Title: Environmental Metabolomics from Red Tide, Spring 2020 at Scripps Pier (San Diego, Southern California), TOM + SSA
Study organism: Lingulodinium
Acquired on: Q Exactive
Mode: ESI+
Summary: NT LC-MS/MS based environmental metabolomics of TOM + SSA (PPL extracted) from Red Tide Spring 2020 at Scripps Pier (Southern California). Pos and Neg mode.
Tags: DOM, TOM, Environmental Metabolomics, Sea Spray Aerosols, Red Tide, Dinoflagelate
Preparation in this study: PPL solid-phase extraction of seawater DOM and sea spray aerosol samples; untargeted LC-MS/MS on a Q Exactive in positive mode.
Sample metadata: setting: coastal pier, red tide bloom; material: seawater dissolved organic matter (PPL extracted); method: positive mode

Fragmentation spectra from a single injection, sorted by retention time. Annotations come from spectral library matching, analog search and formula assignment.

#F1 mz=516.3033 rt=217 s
• {84.0814, 25.0} [C5H10N+]
• {86.0970, 100.0} [C5H12N+]
• {129.1024, 22.9} [C6H13N2O+]
• {143.1180, 74.6} [C7H15N2O+]
• {148.0605, 32.2} [C5H10NO4+]
• {157.1336, 22.8} [C8H17N2O+]
• {171.1129, 60.0} [C8H15N2O2+]
• {171.1492, 40.8} [C9H19N2O+]
• {185.1287, 28.1} [C9H17N2O2+]
• {197.1287, 18.9} [C10H17N2O2+]
• {199.1444, 25.4} [C10H19N2O2+]
• {225.1596, 21.4} [C12H21N2O2+]
• {247.1289, 42.5} [C10H19N2O5+]
• {270.1812, 67.3} [C13H24N3O3+]
What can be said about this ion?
Ion C23H42N5O8+, likely [M+H]+ of C23H41N5O8; structure open.

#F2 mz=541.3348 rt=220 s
• {84.0450, 22.0} [C4H6NO+]
• {84.0814, 31.1} [C5H10N+]
• {86.0970, 100.0} [C5H12N+]
• {129.1024, 28.7} [C6H13N2O+]
• {130.0500, 21.1} [C5H8NO3+]
• {141.1023, 28.7} [C7H13N2O+]
• {147.0765, 44.5} [C5H11N2O3+]
• {169.0972, 79.0} [C8H13N2O2+]
• {183.1492, 33.8} [C10H19N2O+]
• {211.1441, 41.2} [C11H19N2O2+]
• {260.1605, 22.6} [C11H22N3O4+]
• {282.1812, 60.6} [C14H24N3O3+]
• {428.2504, 24.5} [C19H34N5O6+]
• {541.3349, 62.0} [precursor]
Annotation?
Ion C25H45N6O7+, likely [M+H]+ of C25H44N6O7; structure open. Class: Polypeptides.

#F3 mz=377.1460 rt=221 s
• {84.0814, 3.1}
• {86.0970, 10.3}
• {99.0445, 4.3} [C5H7O2+]
• {116.0709, 4.9}
• {120.0810, 8.8}
• {129.1023, 2.6}
• {130.0652, 2.4}
• {172.0873, 6.1} [C10H10N3+]
• {216.0766, 4.4} [C11H10N3O2+]
• {217.0976, 2.4}
• {234.1236, 8.6}
• {243.0876, 76.7}
• {359.1341, 5.0} [C17H19N4O5+ (H2O lost)]
• {377.1460, 100.0} [precursor]
Which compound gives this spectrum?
Formula C17H20N4O6, ion [M+H]+. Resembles Riboflavin (OC(Cn1c2nc(=O)[nH]c(=O)c-2nc2cc(C)c(C)cc21)C(O)C(O)CO) but not peak for peak; possibly an isomer. Compound class: Organoheterocyclic compounds / Pteridines and derivatives.

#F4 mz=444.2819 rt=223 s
• {84.0450, 4.7} [C4H6NO+]
• {84.0814, 5.8} [C5H10N+]
• {86.0970, 100.0} [C5H12N+]
• {129.1024, 7.0} [C6H13N2O+]
• {132.1020, 4.9} [C6H14NO2+]
• {143.1179, 23.5} [C7H15N2O+]
• {157.1336, 11.0} [C8H17N2O+]
• {161.0921, 5.4} [C6H13N2O3+]
• {171.1128, 13.4} [C8H15N2O2+]
• {171.1491, 5.8} [C9H19N2O+]
• {185.1285, 15.5} [C9H17N2O2+]
• {242.1498, 8.6} [C11H20N3O3+]
• {274.1759, 4.3} [C12H24N3O4+]
• {284.1968, 13.9} [C14H26N3O3+]
What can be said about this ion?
Ion C20H38N5O6+, likely [M+H]+ of C20H37N5O6; structure open.

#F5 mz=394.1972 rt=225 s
• {84.0450, 16.8} [C4H6NO+]
• {86.0970, 62.7} [C5H12N+]
• {102.0554, 14.7} [C4H8NO2+]
• {120.0810, 93.1} [C8H10N+]
• {129.1023, 11.4} [C6H13N2O+]
• {138.0914, 11.0} [C8H12NO+]
• {156.1020, 11.7} [C8H14NO2+]
• {166.0863, 100.0} [C9H12NO2+]
• {183.1129, 78.4} [C9H15N2O2+]
• {185.1649, 43.8} [C10H21N2O+]
• {201.1234, 90.8} [C9H17N2O3+]
• {211.1077, 16.1} [C10H15N2O3+]
• {213.1598, 15.6}
• {229.1183, 19.2} [C10H17N2O4+]
Which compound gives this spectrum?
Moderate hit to Glu-Val-Phe, c1(CC(NC(=O)C(NC(=O)C(N)CCC(=O)O)C(C)C)C(=O)O)ccccc1; C19H27N3O6 as [M+H]+. The formula is firmer than the structure. Compound class: Organic Polymers > Polypeptides.
